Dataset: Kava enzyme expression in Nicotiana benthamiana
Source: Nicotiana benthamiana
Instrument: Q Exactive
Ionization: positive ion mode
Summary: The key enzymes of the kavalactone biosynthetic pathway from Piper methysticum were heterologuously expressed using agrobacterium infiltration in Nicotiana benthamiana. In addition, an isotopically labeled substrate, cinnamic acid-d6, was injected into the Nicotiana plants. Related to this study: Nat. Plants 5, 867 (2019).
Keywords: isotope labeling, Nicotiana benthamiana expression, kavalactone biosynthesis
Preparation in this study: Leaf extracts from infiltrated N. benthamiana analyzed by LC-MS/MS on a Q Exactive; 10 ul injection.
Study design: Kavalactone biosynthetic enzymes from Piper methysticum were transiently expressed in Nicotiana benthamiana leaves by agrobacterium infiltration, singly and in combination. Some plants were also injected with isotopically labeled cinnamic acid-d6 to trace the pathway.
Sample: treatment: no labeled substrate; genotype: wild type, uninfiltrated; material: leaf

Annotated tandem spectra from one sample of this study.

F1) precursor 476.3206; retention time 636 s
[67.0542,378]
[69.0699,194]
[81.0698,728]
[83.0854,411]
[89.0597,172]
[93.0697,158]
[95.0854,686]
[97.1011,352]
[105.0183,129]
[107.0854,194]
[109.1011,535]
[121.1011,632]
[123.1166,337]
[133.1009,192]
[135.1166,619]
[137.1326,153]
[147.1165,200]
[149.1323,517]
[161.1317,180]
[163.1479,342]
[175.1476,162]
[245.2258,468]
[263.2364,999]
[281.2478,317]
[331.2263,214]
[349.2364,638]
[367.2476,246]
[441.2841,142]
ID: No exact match. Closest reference: Neodihydroprotolichesterinic acid, CC1C(=O)OC(CCCCCCCCCC(C)(C)C)C1C(=O)O ([M+NH4]+ 344.2795), shifted by +132.0423 (+C5H8O4). 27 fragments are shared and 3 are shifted. Formula C24H42O8, [M+NH4]+. Treat the relationship as a lead only.
Peak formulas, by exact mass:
441.2841 = C24H41O7+ loss of H2O + NH3
349.2364 = C21H33O4+
281.2478 = C18H33O2+
263.2364 = C18H31O+
245.2258 = C18H29+
175.1476 = C13H19+
163.1479 = C12H19+
161.1317 = C12H17+
149.1323 = C11H17+
147.1165 = C11H15+
137.1326 = C10H17+
135.1166 = C10H15+
133.1009 = C10H13+
123.1166 = C9H15+
121.1011 = C9H13+
109.1011 = C8H13+
107.0854 = C8H11+
97.1011 = C7H13+
95.0854 = C7H11+
93.0697 = C7H9+
89.0597 = C4H9O2+
83.0854 = C6H11+
81.0698 = C6H9+
69.0699 = C5H9+
67.0542 = C5H7+

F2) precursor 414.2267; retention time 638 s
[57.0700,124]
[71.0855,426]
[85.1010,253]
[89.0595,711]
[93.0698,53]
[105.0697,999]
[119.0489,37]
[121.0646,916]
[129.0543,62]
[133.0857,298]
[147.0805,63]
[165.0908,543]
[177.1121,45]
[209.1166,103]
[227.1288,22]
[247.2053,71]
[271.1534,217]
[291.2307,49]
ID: Tentative composition C24H32NO5+.
Peak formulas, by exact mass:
271.1534 = C14H23O5+
247.2053 = C17H27O+
209.1166 = C12H17O3+
165.0908 = C10H13O2+
147.0805 = C10H11O+
129.0543 = C6H9O3+
121.0646 = C8H9O+
105.0697 = C8H9+
93.0698 = C7H9+
85.1010 = C6H13+
71.0855 = C5H11+
57.0700 = C4H9+

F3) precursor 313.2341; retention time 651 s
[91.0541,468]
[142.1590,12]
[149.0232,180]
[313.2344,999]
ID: Ion C16H34NaO4+, likely [M+Na]+ of C16H34O4; structure open. Likely class: Organooxygen compounds. This ion alone may not settle the call.
Peak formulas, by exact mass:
313.2344 = C16H34NaO4+ precursor
91.0541 = C7H7+

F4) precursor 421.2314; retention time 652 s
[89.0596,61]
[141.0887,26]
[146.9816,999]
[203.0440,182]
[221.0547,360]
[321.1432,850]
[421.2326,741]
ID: Ion C18H39NaO7P+, likely [M+Na]+ of C18H39O7P; structure open.
Ranked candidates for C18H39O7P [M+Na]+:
Tri(butoxyethyl)phosphate, CCCCOCCOP(=O)(OCCOCCCC)OCCOCCCC (0.17)
other (0.83)
Peak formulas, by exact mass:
421.2326 = C18H39NaO7P+ precursor
321.1432 = C12H27NaO6P+
221.0547 = C6H15NaO5P+
203.0440 = C6H13NaO4P+
146.9816 = C2H5NaO4P+
89.0596 = C4H9O2+
